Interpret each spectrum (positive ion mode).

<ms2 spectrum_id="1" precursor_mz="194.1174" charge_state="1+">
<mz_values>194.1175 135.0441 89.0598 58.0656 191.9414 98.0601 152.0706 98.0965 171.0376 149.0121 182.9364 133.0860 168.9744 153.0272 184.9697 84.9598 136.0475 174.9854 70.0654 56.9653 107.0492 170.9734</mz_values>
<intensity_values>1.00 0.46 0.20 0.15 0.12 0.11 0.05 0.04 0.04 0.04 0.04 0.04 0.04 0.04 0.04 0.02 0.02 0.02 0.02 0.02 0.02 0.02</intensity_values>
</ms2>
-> The ion is C11H16NO2+. (p = 0.99). Elutes at 37 s.
Candidates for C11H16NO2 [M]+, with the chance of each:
(4-carboxyphenyl)methyl-trimethylazanium, C[N+](C)(C)Cc1ccc(C(=O)O)cc1 27%
none of these 73%
Peak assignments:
58.0656 = C3H8N+ (C8H8O2 lost)
70.0654 = C4H8N+ (C7H8O2 lost)
98.0601 = C5H8NO+ (C6H8O lost)
98.0965 = C6H12N+ (C5H4O2 lost)
107.0492 = C7H7O+ (C4H9NO lost)
135.0441 = C8H7O2+ (C3H9N lost)
152.0706 = C8H10NO2+ (C3H6 lost)
194.1175 = C11H16NO2+ precursor

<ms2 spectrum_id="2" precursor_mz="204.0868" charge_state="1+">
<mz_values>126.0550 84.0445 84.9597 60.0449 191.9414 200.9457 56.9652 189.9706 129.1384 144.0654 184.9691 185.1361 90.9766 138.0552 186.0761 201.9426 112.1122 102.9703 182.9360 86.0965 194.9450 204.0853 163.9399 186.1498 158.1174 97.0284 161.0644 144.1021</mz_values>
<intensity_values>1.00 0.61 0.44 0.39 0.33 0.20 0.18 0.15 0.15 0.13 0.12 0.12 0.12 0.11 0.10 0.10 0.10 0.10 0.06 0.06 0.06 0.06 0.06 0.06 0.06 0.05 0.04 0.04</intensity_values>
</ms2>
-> The ion is C8H14NO5+. (p = 1.00). Elutes at 45 s.
Peak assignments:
60.0449 = C2H6NO+ (C6H8O4 lost)
84.0445 = C4H6NO+ (C4H8O4 lost)
86.0965 = C5H12N+ (C3H2O5 lost)
97.0284 = C5H5O2+ (C3H9NO3 lost)
126.0550 = C6H8NO2+ (C2H6O3 lost)
138.0552 = C7H8NO2+ (CH6O3 lost)
144.0654 = C6H10NO3+ (C2H4O2 lost)
186.0761 = C8H12NO4+ (H2O lost)
204.0853 = C8H14NO5+ precursor

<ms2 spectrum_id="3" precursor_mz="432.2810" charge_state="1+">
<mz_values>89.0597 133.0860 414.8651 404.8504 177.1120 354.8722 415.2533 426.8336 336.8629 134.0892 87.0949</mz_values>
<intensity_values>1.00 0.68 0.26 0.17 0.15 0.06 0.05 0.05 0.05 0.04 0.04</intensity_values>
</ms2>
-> The ion is C18H42NO10+. This ion alone may not settle the call. (p = 0.92). Elutes at 43 s.
Peak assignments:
89.0597 = C4H9O2+
133.0860 = C6H13O3+
177.1120 = C8H17O4+
415.2533 = C18H39O10+ (NH3 lost)

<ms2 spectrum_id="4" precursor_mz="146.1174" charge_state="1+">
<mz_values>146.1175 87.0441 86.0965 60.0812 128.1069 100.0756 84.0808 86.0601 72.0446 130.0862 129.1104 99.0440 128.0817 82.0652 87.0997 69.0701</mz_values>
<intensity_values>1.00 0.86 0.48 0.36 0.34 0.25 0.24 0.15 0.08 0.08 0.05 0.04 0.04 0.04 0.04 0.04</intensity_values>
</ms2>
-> The ion is C7H16NO2+. (p = 1.00). Elutes at 16 s.
Peak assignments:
60.0812 = C3H10N+ (C4H6O2 lost)
69.0701 = C5H9+ (C2H7NO2 lost)
72.0446 = C3H6NO+ (C4H10O lost)
82.0652 = C5H8N+ (C2H8O2 lost)
84.0808 = C5H10N+ (C2H6O2 lost)
86.0601 = C4H8NO+ (C3H8O lost)
86.0965 = C5H12N+ (C2H4O2 lost)
87.0441 = C4H7O2+ (C3H9N lost)
100.0756 = C5H10NO+ (C2H6O lost)
128.1069 = C7H14NO+ (H2O lost)
130.0862 = C6H12NO2+ (CH4 lost)
146.1175 = C7H16NO2+ precursor

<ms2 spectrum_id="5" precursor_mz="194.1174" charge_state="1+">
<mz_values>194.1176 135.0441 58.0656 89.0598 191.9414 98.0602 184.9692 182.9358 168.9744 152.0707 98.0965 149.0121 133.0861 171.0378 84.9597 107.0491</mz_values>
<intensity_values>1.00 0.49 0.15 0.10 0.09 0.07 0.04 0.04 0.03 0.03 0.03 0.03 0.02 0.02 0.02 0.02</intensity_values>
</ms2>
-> The ion is C11H16NO2+. (p = 0.99). Elutes at 7 s.
Candidates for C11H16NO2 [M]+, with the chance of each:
(4-carboxyphenyl)methyl-trimethylazanium, C[N+](C)(C)Cc1ccc(C(=O)O)cc1 28%
none of these 72%
Peak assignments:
58.0656 = C3H8N+ (C8H8O2 lost)
98.0602 = C5H8NO+ (C6H8O lost)
98.0965 = C6H12N+ (C5H4O2 lost)
107.0491 = C7H7O+ (C4H9NO lost)
135.0441 = C8H7O2+ (C3H9N lost)
152.0707 = C8H10NO2+ (C3H6 lost)
194.1176 = C11H16NO2+ precursor

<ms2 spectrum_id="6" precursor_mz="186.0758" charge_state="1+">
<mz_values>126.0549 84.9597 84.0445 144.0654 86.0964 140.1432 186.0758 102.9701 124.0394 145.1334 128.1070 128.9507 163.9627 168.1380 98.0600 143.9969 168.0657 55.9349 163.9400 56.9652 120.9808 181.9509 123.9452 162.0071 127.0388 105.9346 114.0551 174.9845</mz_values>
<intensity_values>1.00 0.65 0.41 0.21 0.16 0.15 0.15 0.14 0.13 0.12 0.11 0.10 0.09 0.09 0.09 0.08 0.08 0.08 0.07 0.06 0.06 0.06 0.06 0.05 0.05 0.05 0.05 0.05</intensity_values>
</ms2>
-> The ion is C8H12NO4+. (p = 1.00). Elutes at 28 s.
Candidates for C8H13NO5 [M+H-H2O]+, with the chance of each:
CC(=O)NC1C2OCC(O2)C(O)C1O 17%
none of these 83%
Peak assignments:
84.0445 = C4H6NO+ (C4H6O3 lost)
86.0964 = C5H12N+ (C3O4 lost)
98.0600 = C5H8NO+ (C3H4O3 lost)
114.0551 = C5H8NO2+ (C3H4O2 lost)
124.0394 = C6H6NO2+ (C2H6O2 lost)
126.0549 = C6H8NO2+ (C2H4O2 lost)
127.0388 = C6H7O3+ (C2H5NO lost)
144.0654 = C6H10NO3+ (C2H2O lost)
168.0657 = C8H10NO3+ (H2O lost)
186.0758 = C8H12NO4+ precursor

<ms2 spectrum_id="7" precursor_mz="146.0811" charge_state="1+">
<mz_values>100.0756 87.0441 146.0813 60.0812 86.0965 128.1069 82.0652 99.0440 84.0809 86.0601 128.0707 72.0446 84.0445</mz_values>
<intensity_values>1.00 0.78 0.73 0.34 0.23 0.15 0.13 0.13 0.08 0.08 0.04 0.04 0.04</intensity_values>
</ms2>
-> Ion C6H12NO3+, likely [M+H]+ of C6H11NO3; structure open. Likely class: Carboxylic acids and derivatives. (p = 0.94). Elutes at 15 s.
Candidates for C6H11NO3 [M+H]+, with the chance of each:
CN1CC(O)CC1C(=O)O 11%
O=C(O)C1CCC(O)CN1 3%
none of these 86%
Peak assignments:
60.0812 = C3H10N+ (C3H2O3 lost)
72.0446 = C3H6NO+ (C3H6O2 lost)
82.0652 = C5H8N+ (CH2O2 + H2O lost)
84.0445 = C4H6NO+ (C2H6O2 lost)
84.0809 = C5H10N+ (CH2O3 lost)
86.0601 = C4H8NO+ (C2H4O2 lost)
87.0441 = C4H7O2+ (C2H5NO lost)
99.0440 = C5H7O2+ (CH5NO lost)
100.0756 = C5H10NO+ (CH2O2 lost)
128.0707 = C6H10NO2+ (H2O lost)
146.0813 = C6H12NO3+ precursor

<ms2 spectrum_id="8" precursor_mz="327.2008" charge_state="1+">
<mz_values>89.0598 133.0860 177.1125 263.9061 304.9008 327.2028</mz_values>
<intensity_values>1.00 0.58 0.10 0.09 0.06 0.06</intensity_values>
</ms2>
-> [M+H]+ of C14H30O8: heptaethylene glycol, OCCOCCOCCOCCOCCOCCOCCO. Likely class: Organooxygen compounds. (p = 0.97). Elutes at 7 s.
Candidates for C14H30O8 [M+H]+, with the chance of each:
heptaethylene glycol, OCCOCCOCCOCCOCCOCCOCCO 97%
none of these 3%
Peak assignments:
89.0598 = C4H9O2+
133.0860 = C6H13O3+ (C8H18O5 lost)
177.1125 = C8H17O4+ (C6H14O4 lost)
327.2028 = C14H31O8+ precursor

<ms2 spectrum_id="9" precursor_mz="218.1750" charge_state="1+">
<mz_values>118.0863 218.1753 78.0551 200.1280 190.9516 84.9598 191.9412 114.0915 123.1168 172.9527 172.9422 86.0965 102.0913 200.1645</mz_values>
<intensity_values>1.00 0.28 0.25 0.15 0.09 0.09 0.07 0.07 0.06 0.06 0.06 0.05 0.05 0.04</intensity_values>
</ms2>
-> Ion C11H24NO3+, likely [M+H]+ of C11H23NO3; structure open. (p = 0.97). Elutes at 23 s.
Peak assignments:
78.0551 = C2H8NO2+ (C9H16O lost)
86.0965 = C5H12N+ (C6H12O3 lost)
102.0913 = C5H12NO+ (C6H12O2 lost)
114.0915 = C6H12NO+ (C5H12O2 lost)
118.0863 = C5H12NO2+ (C6H12O lost)
123.1168 = C9H15+ (C2H9NO3 lost)
200.1645 = C11H22NO2+ (H2O lost)
218.1753 = C11H24NO3+ precursor

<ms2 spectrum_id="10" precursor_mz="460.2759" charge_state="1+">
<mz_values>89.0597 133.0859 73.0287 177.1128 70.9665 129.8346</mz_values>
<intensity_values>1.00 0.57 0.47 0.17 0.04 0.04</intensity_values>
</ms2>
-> Ion C19H42NO11+, likely [M+NH4]+ of C19H38O11; structure open. Likely class: Carboxylic acids and derivatives. (p = 0.95). Elutes at 14 s.
Candidates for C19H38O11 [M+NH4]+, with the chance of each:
O=COCCOCCOCCOCCOCCOCCOCCOCCOCCO (in silico) 21%
none of these 79%
Peak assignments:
73.0287 = C3H5O2+
89.0597 = C4H9O2+
133.0859 = C6H13O3+
177.1128 = C8H17O4+

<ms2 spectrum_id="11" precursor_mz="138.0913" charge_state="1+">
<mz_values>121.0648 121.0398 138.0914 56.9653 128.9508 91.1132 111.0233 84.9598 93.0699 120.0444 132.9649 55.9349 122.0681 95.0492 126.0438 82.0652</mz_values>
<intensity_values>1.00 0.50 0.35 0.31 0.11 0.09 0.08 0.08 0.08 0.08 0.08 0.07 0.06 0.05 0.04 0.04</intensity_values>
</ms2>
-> The ion is C8H12NO+. (p = 1.00). Elutes at 24 s.
Peak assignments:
82.0652 = C5H8N+ (C3H4O lost)
93.0699 = C7H9+ (CH3NO lost)
95.0492 = C6H7O+ (C2H5N lost)
121.0648 = C8H9O+ (NH3 lost)
138.0914 = C8H12NO+ precursor

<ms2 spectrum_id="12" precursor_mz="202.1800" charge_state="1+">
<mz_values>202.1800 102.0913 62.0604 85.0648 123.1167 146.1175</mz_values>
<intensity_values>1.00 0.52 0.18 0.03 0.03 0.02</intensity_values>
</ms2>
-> Level 2: 4-Hydroxy-1-(2-hydroxyethyl)-2,2,6,6-tetramethylpiperidine | C11H23NO2 | [M+H]+ | CC1(C)CC(O)CC(C)(C)N1CCO. Elutes at 16 s.
Peak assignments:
62.0604 = C2H8NO+ (C9H16O lost)
85.0648 = C5H9O+ (C6H15NO lost)
102.0913 = C5H12NO+ (C6H12O lost)
123.1167 = C9H15+ (C2H9NO2 lost)
146.1175 = C7H16NO2+ (C4H8 lost)
202.1800 = C11H24NO2+ precursor

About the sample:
MS platform: Q Exactive
Study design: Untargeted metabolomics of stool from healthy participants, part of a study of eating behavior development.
Method: C18 RP-UHPLC, Q Exactive, positive mode
Run type: blank
Title: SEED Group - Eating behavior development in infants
